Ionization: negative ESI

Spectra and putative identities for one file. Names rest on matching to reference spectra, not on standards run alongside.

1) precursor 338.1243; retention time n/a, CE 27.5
208.098,999 <C11H14NO3- loss of C5H6O4>; 338.124,728 <C16H20NO7- (precursor)>; 294.135,309 <C15H20NO5- loss of CO2>; 122.025,85 <C6H4NO2->; 59.014,84 <C2H3O2->; 146.061,81 <C9H8NO- loss of C7H12O6>; 69.035,71 <C4H5O->; 209.101,52; 71.050,42 <C4H7O->; 69.097,41; 85.030,40 <C4H5O2->; 176.071,39; 131.038,29; 158.061,27; 108.046,26; 95.050,25; 130.087,22; 295.137,22; 128.035,20; 309.078,20
-> Ion C16H20NO7-, likely [M-H]- of C16H21NO7; structure open. Estimated probability 0.98.

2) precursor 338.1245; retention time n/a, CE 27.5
338.124,999 <C16H20NO7- (precursor)>; 122.025,690 <C6H4NO2->; 208.098,580 <C11H14NO3- loss of C5H6O4>; 294.135,386 <C15H20NO5- loss of CO2>; 59.014,118 <C2H3O2->; 176.072,103 <C10H10NO2- loss of C6H10O5>; 146.061,84 <C9H8NO- loss of C7H12O6>; 108.046,80 <C6H6NO->; 158.061,66 <C10H8NO- loss of C6H12O6>; 85.030,54 <C4H5O2->; 295.137,42; 209.101,31; 130.087,24; 128.035,23; 188.108,22; 78.035,20; 123.028,20; 218.119,20; 69.035,18; 164.071,18; 120.082,16; 136.041,16; 320.114,14
-> Ion C16H20NO7-, likely [M-H]- of C16H21NO7; structure open. Estimated probability 0.98.

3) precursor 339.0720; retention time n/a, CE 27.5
177.019,999 <C9H5O4- loss of C6H10O5>; 339.072,98 <C15H15O9- (precursor)>; 133.030,82 <C8H5O2->; 178.023,46; 105.035,29 <C7H5O->
-> Esculin, C15H16O9, [M-H]-, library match (level 2). SMILES O=c1ccc2cc(OC3OC(CO)C(O)C(O)C3O)c(O)cc2o1 Could also be Cichoriin (O=c1ccc2cc(O)c(OC3OC(CO)C(O)C(O)C3O)cc2o1). Class: Phenylpropanoids and polyketides / Coumarins and derivatives.

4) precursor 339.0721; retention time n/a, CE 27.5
177.019,999 <C9H5O4- loss of C6H10O5>; 339.072,126 <C15H15O9- (precursor)>; 133.030,87 <C8H5O2->; 178.023,53; 105.035,28 <C7H5O->
-> C15H16O9, seen as [M-H]-. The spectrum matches Esculin, O(c1cc2ccc(=O)oc2cc1O)C1OC(CO)C(O)C(O)C1O (MSI level 2). Alternative with the same formula: Cichoriin (O=c1ccc2cc(O)c(OC3OC(CO)C(O)C(O)C3O)cc2o1).

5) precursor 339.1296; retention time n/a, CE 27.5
207.087,999 <C8H15O6- loss of C5H8O4>; 339.129,671 <C13H23O10- (precursor)>; 101.024,539 <C4H5O3->; 59.014,354 <C2H3O2->; 71.014,330 <C3H3O2->; 73.029,263 <C3H5O2->; 85.029,195 <C4H5O2->; 113.025,190 <C5H5O3->; 161.046,127 <C6H9O5- loss of C7H14O5>; 89.024,102 <C3H5O3->; 99.009,65 <C4H3O3->; 83.014,64 <C4H3O2->; 55.019,41 <C3H3O->; 208.091,41; 87.009,39; 159.030,33; 57.034,27; 75.009,22; 95.014,21; 125.024,21; 177.019,21; 97.029,20
-> Composition C13H23O10-; not identified further. Likely class: Organooxygen compounds. Estimated probability 1.00.

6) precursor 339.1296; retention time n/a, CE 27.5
59.014,999 <C2H3O2->; 89.024,377 <C3H5O3->; 71.014,339 <C3H3O2->; 101.024,311 <C4H5O3->; 113.024,167 <C5H5O3->; 279.109,159 <C11H19O8- loss of C2H4O2>; 119.035,153 <C4H7O4->; 161.046,144 <C6H9O5- loss of C7H14O5>; 179.056,143 <C6H11O6- loss of C7H12O4>; 85.029,91 <C4H5O2->; 73.029,76 <C3H5O2->; 293.087,75; 87.009,63 <C3H3O3->; 131.035,60 <C5H7O4->; 143.035,40 <C6H7O4- loss of C7H16O6>; 339.131,31 <C13H23O10- (precursor)>; 69.965,28; 83.014,26; 189.076,26
-> Composition C13H23O10-; not identified further. Estimated probability 1.00.

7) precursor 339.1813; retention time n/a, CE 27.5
213.113,999 <C11H17O4- loss of C7H10O2>; 169.123,918 <C10H17O2- loss of C8H10O4>; 143.071,709 <C7H11O3- loss of C11H16O3>; 125.061,169 <C7H9O2->; 151.113,133 <C10H15O- loss of C8H12O5>; 339.182,116 <C18H27O6- (precursor)>; 97.066,67 <C6H9O->; 214.116,62; 170.128,45; 237.150,39; 72.993,31; 321.206,30; 311.224,28; 171.103,24; 124.888,22; 254.857,20
-> Composition C18H27O6-; not identified further. Estimated probability 1.00.

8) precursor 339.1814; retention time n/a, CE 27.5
215.129,999 <C11H19O4- loss of C7H8O2>; 303.160,905 <C18H23O4- loss of 2 H2O>; 125.097,748 <C8H13O->; 321.171,512 <C18H25O5- loss of H2O>; 285.150,477 <C18H21O3- loss of 3 H2O>; 71.050,447 <C4H7O->; 167.071,390 <C9H11O3- loss of C9H16O3>; 151.077,353 <C9H11O2- loss of C9H16O4>; 81.035,266 <C5H5O->; 95.050,263 <C6H7O->; 171.103,243 <C9H15O3- loss of C9H12O3>; 111.045,230 <C6H7O2->; 123.082,216 <C8H11O->; 265.144,191 <C15H21O4- loss of C3H6O2>; 249.113,174; 110.037,170 <C6H6O2-•>; 213.114,135 <C11H17O4- loss of C7H10O2>; 97.066,124 <C6H9O->; 339.181,112 <C18H27O6- (precursor)>; 133.066,104 <C9H9O->; 304.165,104; 137.061,99 <C8H9O2->; 57.034,92 <C3H5O->; 201.113,82 <C10H17O4- loss of C8H10O2>; 149.061,81 <C9H9O2- loss of C9H18O4>; 139.076,68 <C8H11O2->; 121.066,64 <C8H9O->; 93.035,60 <C6H5O->; 122.038,59; 123.046,57 <C7H7O2->; 59.014,55 <C2H3O2->; 108.022,55; 277.181,53 <C17H25O3- loss of CH2O3>; 83.050,52 <C5H7O->; 174.069,52; 125.061,51 <C7H9O2->
-> Composition C18H27O6-; not identified further. Estimated probability 1.00.

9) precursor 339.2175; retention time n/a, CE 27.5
209.118,999 <C12H17O3- loss of C7H14O2>; 307.191,477 <C18H27O4- loss of CH4O>; 181.123,379 <C11H17O2- loss of C8H14O3>; 165.128,269 <C11H17O- loss of C8H14O4>; 289.181,252 <C18H25O3- loss of CH6O2>; 151.113,231 <C10H15O- loss of C9H16O4>; 97.066,185 <C6H9O->; 245.191,161 <C17H25O- loss of C2H6O4>; 191.107,118 <C12H15O2- loss of C7H16O3>; 59.014,102 <C2H3O2->; 179.108,83 <C11H15O2- loss of C8H16O3>; 211.134,75 <C12H19O3- loss of C7H12O2>; 339.217,68 <C19H31O5- (precursor)>; 57.034,66 <C3H5O->; 71.014,63 <C3H3O2->; 182.126,58; 111.082,56 <C7H11O->; 177.021,53; 155.107,51 <C9H15O2- loss of C10H16O3>; 163.113,51 <C11H15O- loss of C8H16O4>; 167.107,50 <C10H15O2- loss of C9H16O3>; 311.222,49; 123.045,46 <C7H7O2->; 271.170,45; 61.988,44; 197.118,44; 210.123,43; 263.202,43 <C17H27O2- loss of C2H4O3>; 241.146,42 <C13H21O4- loss of C6H10O>; 83.050,39; 153.129,39; 254.855,39; 330.956,37; 227.128,35; 149.097,34; 109.066,32
-> Ion C19H31O5-, likely [M-H]- of C19H32O5; structure open. Estimated probability 0.95.

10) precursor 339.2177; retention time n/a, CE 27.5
209.118,999 <C12H17O3- loss of C7H14O2>; 181.124,454 <C11H17O2- loss of C8H14O3>; 307.192,314 <C18H27O4- loss of CH4O>; 165.129,287 <C11H17O- loss of C8H14O4>; 97.066,229 <C6H9O->; 245.190,228; 289.181,219 <C18H25O3- loss of CH6O2>; 191.108,177 <C12H15O2- loss of C7H16O3>; 151.113,176 <C10H15O- loss of C9H16O4>; 211.134,118 <C12H19O3- loss of C7H12O2>; 71.014,92 <C3H3O2->; 111.081,82 <C7H11O->; 163.113,82 <C11H15O- loss of C8H16O4>; 57.035,79 <C3H5O->; 179.108,79 <C11H15O2- loss of C8H16O3>; 185.118,77 <C10H17O3- loss of C9H14O2>; 59.014,76 <C2H3O2->; 210.122,61; 125.097,58 <C8H13O->; 308.193,52; 167.107,50; 263.201,49; 153.129,47 <C10H17O- loss of C9H14O4>; 213.149,45 <C12H21O3- loss of C7H10O2>; 155.108,44 <C9H15O2- loss of C10H16O3>; 279.197,44 <C17H27O3- loss of C2H4O2>; 324.871,43; 86.886,41; 261.184,40; 84.013,39; 271.172,39; 66.005,36
-> Ion C19H31O5-, likely [M-H]- of C19H32O5; structure open. Likely class: Fatty Acyls. Estimated probability 0.95.

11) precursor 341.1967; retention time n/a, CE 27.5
71.014,999 <C3H3O2->; 207.102,955 <C12H15O3- loss of C6H14O3>; 109.066,813 <C7H9O->; 163.113,465 <C11H15O- loss of C7H14O5>; 59.014,380 <C2H3O2->; 97.066,245 <C6H9O->; 97.030,200 <C5H5O2->; 181.124,187 <C11H17O2- loss of C7H12O4>; 225.113,187 <C12H17O4- loss of C6H12O2>; 135.082,127 <C9H11O->; 199.097,110 <C10H15O4- loss of C8H14O2>; 110.037,105 <C6H6O2-•>; 83.050,102 <C5H7O->; 89.024,102 <C3H5O3->; 171.103,100 <C9H15O3- loss of C9H14O3>; 81.035,74 <C5H5O->; 84.021,72; 111.046,72 <C6H7O2->; 121.066,69 <C8H9O->; 136.053,63; 142.027,63; 73.029,62 <C3H5O2->; 155.108,56 <C9H15O2- loss of C9H14O4>; 287.935,55; 226.116,54; 185.118,53 <C10H17O3- loss of C8H12O3>; 179.056,52 <C6H11O6- loss of C12H18>; 69.035,49 <C4H5O->; 125.097,46 <C8H13O->; 102.949,44
-> Ion C18H29O6-, likely [M-H]- of C18H30O6; structure open. Estimated probability 0.82.

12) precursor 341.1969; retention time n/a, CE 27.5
209.118,999 <C12H17O3- loss of C6H12O3>; 341.197,184 <C18H29O6- (precursor)>; 227.129,127 <C12H19O4- loss of C6H10O2>; 185.118,105 <C10H17O3- loss of C8H12O3>; 83.050,92 <C5H7O->; 197.118,87 <C11H17O3- loss of C7H12O3>; 95.050,77 <C6H7O->; 171.103,77 <C9H15O3- loss of C9H14O3>; 305.176,66 <C18H25O4- loss of 2 H2O>; 323.186,64 <C18H27O5- loss of H2O>; 125.061,59 <C7H9O2->; 163.113,58 <C11H15O- loss of C7H14O5>; 210.121,56; 113.061,55 <C6H9O2->; 111.045,45 <C6H7O2->; 81.034,40 <C5H5O->; 251.129,37; 71.014,36; 71.050,35; 201.113,35 <C10H17O4- loss of C8H12O2>; 59.014,34; 165.128,32 <C11H17O- loss of C7H12O5>; 125.097,29; 239.129,29; 84.022,25; 221.118,25; 265.145,25 <C15H21O4- loss of C3H8O2>; 109.066,23; 137.061,23; 151.077,21; 223.134,20
-> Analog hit: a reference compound | CCC(O)C=CC1OC(C(O)CCCCCCCC(=O)O)CC1O | [M-H]- | delta -2.0157 | -H2. 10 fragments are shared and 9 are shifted. That gives C18H30O6 ([M-H]-). Treat the relationship as a lead only.

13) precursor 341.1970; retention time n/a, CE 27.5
209.118,999 <C12H17O3- loss of C6H12O3>; 185.118,220 <C10H17O3- loss of C8H12O3>; 341.197,211 <C18H29O6- (precursor)>; 197.118,197 <C11H17O3- loss of C7H12O3>; 227.129,138 <C12H19O4- loss of C6H10O2>; 323.186,116 <C18H27O5- loss of H2O>; 305.176,109 <C18H25O4- loss of 2 H2O>; 125.061,100 <C7H9O2->; 71.014,96 <C3H3O2->; 210.122,77; 83.050,75 <C5H7O->; 239.129,70 <C13H19O4- loss of C5H10O2>; 71.050,69 <C4H7O->; 95.050,68 <C6H7O->; 251.129,66 <C14H19O4- loss of C4H10O2>; 163.113,63 <C11H15O- loss of C7H14O5>; 265.145,58 <C15H21O4- loss of C3H8O2>; 221.119,55 <C13H17O3- loss of C5H12O3>; 59.014,46 <C2H3O2->; 125.097,44 <C8H13O->; 137.061,41 <C8H9O2->; 97.066,39; 165.129,35; 84.022,32; 81.034,30; 85.030,30; 253.144,28; 257.139,27; 89.024,26; 107.051,24; 287.165,24; 57.034,23; 110.037,23; 171.103,23; 80.027,22; 73.029,21
-> Ion C18H29O6-, likely [M-H]- of C18H30O6; structure open. Estimated probability 0.99.

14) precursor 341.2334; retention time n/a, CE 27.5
341.233,999 <C19H33O5- (precursor)>; 171.103,284 <C9H15O3- loss of C10H18O2>; 213.149,147 <C12H21O3- loss of C7H12O2>; 137.097,126 <C9H13O->; 201.113,105 <C10H17O4- loss of C9H16O>; 211.134,99 <C12H19O3- loss of C7H14O2>; 309.208,87 <C18H29O4- loss of CH4O>; 59.014,84 <C2H3O2->; 89.024,72 <C3H5O3->; 181.123,63 <C11H17O2- loss of C8H16O3>; 71.014,61 <C3H3O2->; 323.223,60 <C19H31O4- loss of H2O>; 58.006,59; 221.119,56; 291.197,54 <C18H27O3- loss of CH6O2>; 127.077,47 <C7H11O2->; 119.086,38 <C9H11->; 179.057,35; 239.129,32 <C13H19O4- loss of C6H14O>; 101.025,28 <C4H5O3->; 197.117,27; 251.165,25; 183.139,24 <C11H19O2- loss of C8H14O3>; 125.097,23 <C8H13O->; 193.123,22 <C12H17O2- loss of C7H16O3>; 184.011,21; 135.082,20 <C9H11O->; 241.145,19 <C13H21O4- loss of C6H12O>; 97.066,18 <C6H9O->; 113.025,18 <C5H5O3->; 83.050,16 <C5H7O->; 97.030,16 <C5H5O2->; 209.118,16 <C12H17O3- loss of C7H16O2>; 195.137,15
-> Ion C19H33O5-, likely [M-H]- of C19H34O5; structure open. Estimated probability 0.99.

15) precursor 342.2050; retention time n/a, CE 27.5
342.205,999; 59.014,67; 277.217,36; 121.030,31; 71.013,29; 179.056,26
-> Unknown.

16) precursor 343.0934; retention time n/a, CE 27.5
343.093,999 <C17H15N2O6- (precursor)>; 271.072,928 <C14H11N2O4- loss of C3H4O2>; 175.027,364 <C9H5NO3-•>; 256.049,198 <C13H8N2O4-•>; 283.072,198 <C15H11N2O4- loss of C2H4O2>; 255.041,166 <C13H7N2O4- loss of C4H8O2>; 176.035,121 <C9H6NO3- loss of C8H9NO3>; 272.075,89; 147.033,83; 299.103,75; 228.051,58 <C9H10NO6- loss of C8H5N>; 325.083,56 <C17H13N2O5- loss of H2O>; 243.077,55; 120.996,53; 227.046,51 <C12H7N2O3- loss of C5H8O3>; 240.070,38; 271.103,33; 215.082,30; 243.114,28; 270.064,28; 284.075,23; 59.014,22; 255.078,21; 121.029,19; 269.057,19
-> Composition C17H15N2O6-; not identified further. Estimated probability 1.00.

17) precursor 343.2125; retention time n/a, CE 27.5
343.212,999 <C18H31O6- (precursor)>; 229.144,205 <C12H21O4- loss of C6H10O2>; 211.134,183 <C12H19O3- loss of C6H12O3>; 171.103,114 <C9H15O3- loss of C9H16O3>; 209.118,71 <C12H17O3- loss of C6H14O3>; 237.150,63 <C14H21O3- loss of C4H10O3>; 325.202,54 <C18H29O5- loss of H2O>; 95.050,52 <C6H7O->; 57.035,40 <C3H5O->; 85.030,36 <C4H5O2->; 183.139,31 <C11H19O2- loss of C7H12O4>; 83.050,26 <C5H7O->; 84.022,22; 87.045,22 <C4H7O2->; 113.061,22 <C6H9O2->; 161.025,22 <C9H5O3- loss of C9H26O3>; 73.029,21 <C3H5O2->; 69.035,20 <C4H5O->; 97.066,19 <C6H9O->; 249.149,19; 59.014,18 <C2H3O2->; 71.050,18 <C4H7O->; 125.097,18 <C8H13O->; 123.082,17 <C8H11O->; 127.113,17 <C8H15O->; 230.148,17; 193.124,15 <C12H17O2- loss of C6H14O4>; 212.138,15; 229.122,15; 71.014,14 <C3H3O2->; 289.182,14 <C18H25O3- loss of 3 H2O>; 165.128,13 <C11H17O- loss of C7H14O5>; 85.066,12 <C5H9O->; 133.030,12 <C8H5O2->; 135.045,12 <C8H7O2->; 185.119,12 <C10H17O3- loss of C8H14O3>
-> Composition C18H31O6-; not identified further. Likely class: Fatty Acyls. Estimated probability 1.00.

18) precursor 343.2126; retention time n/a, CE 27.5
343.213,999 <C18H31O6- (precursor)>; 171.103,722 <C9H15O3- loss of C9H16O3>; 325.202,225 <C18H29O5- loss of H2O>; 237.150,213 <C14H21O3- loss of C4H10O3>; 201.113,192 <C10H17O4- loss of C8H14O2>; 289.181,150 <C18H25O3- loss of 3 H2O>; 135.082,140 <C9H11O->; 299.093,136; 95.050,131 <C6H7O->; 249.149,126 <C15H21O3- loss of C3H10O3>; 97.066,99 <C6H9O->; 109.030,98 <C6H5O2->; 153.092,98 <C9H13O2- loss of C9H18O4>; 209.118,84 <C12H17O3- loss of C6H14O3>; 57.035,82 <C3H5O->; 229.144,73; 83.050,72 <C5H7O->; 267.065,63; 71.050,60 <C4H7O->; 87.045,60 <C4H7O2->; 123.082,59 <C8H11O->; 267.159,59; 307.191,57; 69.034,56 <C4H5O->; 121.029,56 <C7H5O2->; 106.042,54; 174.032,50; 125.097,49 <C8H13O->; 59.014,47 <C2H3O2->; 97.029,44 <C5H5O2->; 111.045,42 <C6H7O2->; 109.066,41 <C7H9O->; 285.171,41 <C15H25O5- loss of C3H6O>; 161.024,40 <C9H5O3- loss of C9H26O3>; 162.032,37; 172.106,36
-> Composition C18H31O6-; not identified further. Estimated probability 1.00.
